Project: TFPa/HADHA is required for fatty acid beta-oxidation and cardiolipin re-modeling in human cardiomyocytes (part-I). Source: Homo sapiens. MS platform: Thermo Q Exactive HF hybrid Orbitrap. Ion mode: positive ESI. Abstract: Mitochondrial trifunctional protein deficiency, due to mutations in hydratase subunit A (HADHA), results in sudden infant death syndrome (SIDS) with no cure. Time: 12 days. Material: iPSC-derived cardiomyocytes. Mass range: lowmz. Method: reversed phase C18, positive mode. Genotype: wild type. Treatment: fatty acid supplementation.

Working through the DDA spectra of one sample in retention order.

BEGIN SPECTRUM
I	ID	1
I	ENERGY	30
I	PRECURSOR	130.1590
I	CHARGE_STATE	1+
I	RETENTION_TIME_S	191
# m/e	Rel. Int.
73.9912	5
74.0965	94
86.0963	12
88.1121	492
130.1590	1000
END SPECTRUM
The ion is C8H20N+. Class: Organonitrogen compounds.
Annotated peaks: 130.1590 C8H20N+ (precursor) | 88.1121 C5H14N+ (loss of C3H6) | 74.0965 C4H12N+ (loss of C4H8)

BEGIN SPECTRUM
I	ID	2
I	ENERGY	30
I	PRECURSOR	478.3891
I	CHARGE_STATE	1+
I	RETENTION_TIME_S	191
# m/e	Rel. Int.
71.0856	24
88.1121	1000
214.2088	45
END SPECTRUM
The ion is C29H52NO4+.
Annotated peaks: 88.1121 C5H14N+

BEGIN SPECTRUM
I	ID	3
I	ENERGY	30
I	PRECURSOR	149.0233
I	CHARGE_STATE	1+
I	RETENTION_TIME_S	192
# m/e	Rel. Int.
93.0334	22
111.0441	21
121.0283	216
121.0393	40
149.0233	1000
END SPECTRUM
The ion is C8H5O3+.
Annotated peaks: 149.0233 C8H5O3+ (precursor) | 121.0283 C7H5O2+ (loss of CO) | 93.0334 C6H5O+ (loss of C2O2)

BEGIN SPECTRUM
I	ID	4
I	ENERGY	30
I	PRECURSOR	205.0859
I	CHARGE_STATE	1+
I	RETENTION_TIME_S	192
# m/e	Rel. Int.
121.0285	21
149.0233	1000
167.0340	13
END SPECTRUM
The ion is C12H13O3+.
Annotated peaks: 149.0233 C8H5O3+ (loss of C4H8)

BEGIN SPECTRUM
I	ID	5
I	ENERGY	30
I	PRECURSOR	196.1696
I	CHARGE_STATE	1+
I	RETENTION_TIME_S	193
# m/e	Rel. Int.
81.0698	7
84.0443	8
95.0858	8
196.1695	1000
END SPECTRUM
The ion is C12H22NO+.
Annotated peaks: 196.1695 C12H22NO+ (precursor) | 95.0858 C7H11+ | 84.0443 C4H6NO+ | 81.0698 C6H9+

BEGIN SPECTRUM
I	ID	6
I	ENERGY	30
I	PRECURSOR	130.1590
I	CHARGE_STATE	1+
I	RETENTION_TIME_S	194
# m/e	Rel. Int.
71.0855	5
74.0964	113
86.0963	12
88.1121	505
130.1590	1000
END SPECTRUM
The ion is C8H20N+. Class: Organonitrogen compounds.
Annotated peaks: 130.1590 C8H20N+ (precursor) | 88.1121 C5H14N+ (loss of C3H6) | 74.0964 C4H12N+ (loss of C4H8)

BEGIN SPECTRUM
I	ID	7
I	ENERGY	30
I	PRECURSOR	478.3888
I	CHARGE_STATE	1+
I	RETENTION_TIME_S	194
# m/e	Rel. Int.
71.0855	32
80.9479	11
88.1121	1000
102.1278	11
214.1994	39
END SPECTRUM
The ion is C29H52NO4+.
Annotated peaks: 88.1121 C5H14N+

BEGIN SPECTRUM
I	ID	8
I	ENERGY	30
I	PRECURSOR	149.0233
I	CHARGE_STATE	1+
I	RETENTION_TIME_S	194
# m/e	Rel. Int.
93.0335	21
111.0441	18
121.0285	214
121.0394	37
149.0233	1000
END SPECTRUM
The ion is C8H5O3+.
Annotated peaks: 149.0233 C8H5O3+ (precursor) | 121.0285 C7H5O2+ (loss of CO) | 93.0335 C6H5O+ (loss of C2O2)

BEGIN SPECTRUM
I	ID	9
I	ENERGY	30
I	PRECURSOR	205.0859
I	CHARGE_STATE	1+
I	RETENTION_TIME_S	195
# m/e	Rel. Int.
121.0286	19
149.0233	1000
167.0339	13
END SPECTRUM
The ion is C12H13O3+.
Annotated peaks: 149.0233 C8H5O3+ (loss of C4H8)

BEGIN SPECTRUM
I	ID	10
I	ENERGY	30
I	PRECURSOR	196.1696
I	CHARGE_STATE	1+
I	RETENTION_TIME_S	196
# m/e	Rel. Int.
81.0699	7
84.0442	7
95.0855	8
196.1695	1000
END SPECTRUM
The ion is C12H22NO+.
Annotated peaks: 196.1695 C12H22NO+ (precursor) | 95.0855 C7H11+ | 84.0442 C4H6NO+ | 81.0699 C6H9+

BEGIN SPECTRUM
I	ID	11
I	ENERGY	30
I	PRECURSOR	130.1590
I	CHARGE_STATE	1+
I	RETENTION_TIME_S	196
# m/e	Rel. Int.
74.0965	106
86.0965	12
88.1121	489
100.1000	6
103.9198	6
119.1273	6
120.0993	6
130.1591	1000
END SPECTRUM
The ion is C8H20N+.
Annotated peaks: 130.1591 C8H20N+ (precursor) | 88.1121 C5H14N+ (loss of C3H6) | 74.0965 C4H12N+ (loss of C4H8)

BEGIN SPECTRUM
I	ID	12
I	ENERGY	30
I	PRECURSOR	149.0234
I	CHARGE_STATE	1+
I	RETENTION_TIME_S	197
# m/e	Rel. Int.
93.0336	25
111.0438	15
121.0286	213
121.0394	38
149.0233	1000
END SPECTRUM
The ion is C8H5O3+.
Annotated peaks: 149.0233 C8H5O3+ (precursor) | 121.0286 C7H5O2+ (loss of CO) | 93.0336 C6H5O+ (loss of C2O2)

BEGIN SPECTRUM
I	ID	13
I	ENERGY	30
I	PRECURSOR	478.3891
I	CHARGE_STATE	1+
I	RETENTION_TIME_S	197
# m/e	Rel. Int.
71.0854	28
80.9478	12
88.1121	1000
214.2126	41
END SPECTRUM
The ion is C29H52NO4+. Class: Steroids and steroid derivatives.
Annotated peaks: 88.1121 C5H14N+

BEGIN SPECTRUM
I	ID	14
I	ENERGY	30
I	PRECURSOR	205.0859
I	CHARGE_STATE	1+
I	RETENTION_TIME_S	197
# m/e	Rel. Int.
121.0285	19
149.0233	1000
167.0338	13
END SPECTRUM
The ion is C12H13O3+.
Annotated peaks: 149.0233 C8H5O3+ (loss of C4H8)

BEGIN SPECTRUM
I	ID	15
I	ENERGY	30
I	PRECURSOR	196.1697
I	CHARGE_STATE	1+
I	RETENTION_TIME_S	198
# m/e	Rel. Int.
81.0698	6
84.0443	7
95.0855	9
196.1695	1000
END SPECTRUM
The ion is C12H22NO+.
Annotated peaks: 196.1695 C12H22NO+ (precursor) | 95.0855 C7H11+ | 84.0443 C4H6NO+ | 81.0698 C6H9+

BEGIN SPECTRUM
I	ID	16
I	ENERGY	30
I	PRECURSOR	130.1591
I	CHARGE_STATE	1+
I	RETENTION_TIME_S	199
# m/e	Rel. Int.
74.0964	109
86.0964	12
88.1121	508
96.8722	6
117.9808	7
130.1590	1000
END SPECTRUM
The ion is C8H20N+. Class: Organonitrogen compounds.
Annotated peaks: 130.1590 C8H20N+ (precursor) | 88.1121 C5H14N+ (loss of C3H6) | 74.0964 C4H12N+ (loss of C4H8)

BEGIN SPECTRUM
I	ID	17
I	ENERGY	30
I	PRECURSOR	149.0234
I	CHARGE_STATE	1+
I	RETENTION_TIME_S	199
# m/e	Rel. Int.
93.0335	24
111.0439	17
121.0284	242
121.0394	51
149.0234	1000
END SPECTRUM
The ion is C8H5O3+.
Annotated peaks: 149.0234 C8H5O3+ (precursor) | 121.0284 C7H5O2+ (loss of CO) | 93.0335 C6H5O+ (loss of C2O2)

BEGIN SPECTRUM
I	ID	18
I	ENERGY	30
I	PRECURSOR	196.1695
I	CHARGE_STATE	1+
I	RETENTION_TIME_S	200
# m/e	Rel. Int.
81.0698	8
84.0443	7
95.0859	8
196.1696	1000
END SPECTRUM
The ion is C12H22NO+.
Annotated peaks: 196.1696 C12H22NO+ (precursor) | 95.0859 C7H11+ | 84.0443 C4H6NO+ | 81.0698 C6H9+

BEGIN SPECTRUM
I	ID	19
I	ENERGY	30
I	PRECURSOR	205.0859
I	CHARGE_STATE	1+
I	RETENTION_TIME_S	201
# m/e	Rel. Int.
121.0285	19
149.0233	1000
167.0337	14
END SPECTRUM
The ion is C12H13O3+.
Annotated peaks: 149.0233 C8H5O3+ (loss of C4H8)

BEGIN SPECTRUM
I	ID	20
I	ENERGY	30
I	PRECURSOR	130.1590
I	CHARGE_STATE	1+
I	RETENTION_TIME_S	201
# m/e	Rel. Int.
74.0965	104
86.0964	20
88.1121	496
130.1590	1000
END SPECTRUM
The ion is C8H20N+.
Annotated peaks: 130.1590 C8H20N+ (precursor) | 88.1121 C5H14N+ (loss of C3H6) | 86.0964 C5H12N+ (loss of C3H8) | 74.0965 C4H12N+ (loss of C4H8)

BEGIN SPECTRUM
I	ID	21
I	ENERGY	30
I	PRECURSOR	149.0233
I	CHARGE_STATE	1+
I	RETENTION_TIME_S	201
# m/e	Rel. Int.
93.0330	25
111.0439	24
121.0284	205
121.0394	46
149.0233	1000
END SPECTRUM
The ion is C8H5O3+.
Annotated peaks: 149.0233 C8H5O3+ (precursor) | 121.0284 C7H5O2+ (loss of CO) | 93.0330 C6H5O+ (loss of C2O2)

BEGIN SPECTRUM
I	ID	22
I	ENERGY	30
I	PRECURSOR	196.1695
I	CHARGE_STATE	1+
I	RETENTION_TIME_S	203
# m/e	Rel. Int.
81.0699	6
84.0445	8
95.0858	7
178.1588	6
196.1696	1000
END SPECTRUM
The ion is C12H22NO+.
Annotated peaks: 196.1696 C12H22NO+ (precursor) | 178.1588 C12H20N+ (loss of H2O) | 95.0858 C7H11+ | 84.0445 C4H6NO+ | 81.0699 C6H9+

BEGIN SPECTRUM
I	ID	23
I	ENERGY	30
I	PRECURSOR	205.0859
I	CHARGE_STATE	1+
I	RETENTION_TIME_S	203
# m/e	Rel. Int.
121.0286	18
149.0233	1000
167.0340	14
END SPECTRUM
The ion is C12H13O3+.
Annotated peaks: 149.0233 C8H5O3+ (loss of C4H8)

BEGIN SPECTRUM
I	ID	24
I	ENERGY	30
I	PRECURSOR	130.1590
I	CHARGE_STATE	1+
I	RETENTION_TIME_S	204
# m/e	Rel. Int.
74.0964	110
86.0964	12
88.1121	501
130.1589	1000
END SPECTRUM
The ion is C8H20N+. Class: Organonitrogen compounds.
Annotated peaks: 130.1589 C8H20N+ (precursor) | 88.1121 C5H14N+ (loss of C3H6) | 74.0964 C4H12N+ (loss of C4H8)

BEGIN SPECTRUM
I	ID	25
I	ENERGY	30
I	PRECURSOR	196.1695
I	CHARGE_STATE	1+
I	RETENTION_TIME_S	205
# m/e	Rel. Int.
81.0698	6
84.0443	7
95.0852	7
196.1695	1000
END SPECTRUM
The ion is C12H22NO+.
Annotated peaks: 196.1695 C12H22NO+ (precursor) | 95.0852 C7H11+ | 84.0443 C4H6NO+ | 81.0698 C6H9+

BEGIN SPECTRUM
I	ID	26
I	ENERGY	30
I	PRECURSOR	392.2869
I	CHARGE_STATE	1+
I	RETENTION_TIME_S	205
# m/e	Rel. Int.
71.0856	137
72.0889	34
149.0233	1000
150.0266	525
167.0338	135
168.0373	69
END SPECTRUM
Not annotated.

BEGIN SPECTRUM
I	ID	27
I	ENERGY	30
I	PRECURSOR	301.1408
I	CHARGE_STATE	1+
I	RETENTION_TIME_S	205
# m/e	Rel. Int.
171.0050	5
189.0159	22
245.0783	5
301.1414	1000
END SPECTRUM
Likely formula C16H22O4 ([M+Na]+, ion C16H22NaO4+). Class: Benzene and substituted derivatives.
Structure candidates for C16H22O4 [M+Na]+, most likely first: Dibutyl phthalate, CCCCOC(=O)c1ccccc1C(=O)OCCCC 30% | Diisobutyl phthalate, CC(C)COC(=O)c1ccccc1C(=O)OCC(C)C 20% | di-sec-butyl phthalate, CCC(C)OC(=O)c1ccccc1C(=O)OC(C)CC 11% | 5,5'-dibutoxy-2,2'-bifuran, CCCCOc1ccc(-c2ccc(OCCCC)o2)o1 4% | other 35%
Annotated peaks: 301.1414 C16H22NaO4+ (precursor) | 245.0783 C12H14NaO4+ (loss of C4H8) | 189.0159 C8H6NaO4+

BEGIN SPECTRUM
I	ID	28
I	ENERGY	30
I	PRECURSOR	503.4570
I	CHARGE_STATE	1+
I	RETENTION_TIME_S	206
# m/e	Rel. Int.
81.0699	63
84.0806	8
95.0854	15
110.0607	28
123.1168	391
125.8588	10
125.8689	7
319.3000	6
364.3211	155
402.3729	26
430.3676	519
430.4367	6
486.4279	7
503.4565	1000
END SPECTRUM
C32H59N2O2+ fits the precursor and fragments; [M+H]+ of C32H58N2O2. Structure not assigned.
Annotated peaks: 503.4565 C32H59N2O2+ (precursor) | 430.3676 C28H48NO2+ (loss of C4H11N) | 402.3729 C27H48NO+ | 364.3211 C23H42NO2+ | 123.1168 C9H15+ | 110.0607 C6H8NO+ | 81.0699 C6H9+

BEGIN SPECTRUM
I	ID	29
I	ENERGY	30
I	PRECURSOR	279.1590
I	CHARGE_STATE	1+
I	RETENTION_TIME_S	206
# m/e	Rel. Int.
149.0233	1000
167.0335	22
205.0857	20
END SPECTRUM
The ion is C16H23O4+. Class: Benzene and substituted derivatives.
Structure candidates for C16H22O4 [M+H]+, most likely first: Dibutyl phthalate, CCCCOC(=O)c1ccccc1C(=O)OCCCC 32% | Octyl hydrogen phthalate, CCCCCCCCOC(=O)c1ccccc1C(=O)O 9% | Diisobutyl phthalate, CC(C)COC(=O)c1ccccc1C(=O)OCC(C)C 8% | other 51%
Annotated peaks: 149.0233 C8H5O3+
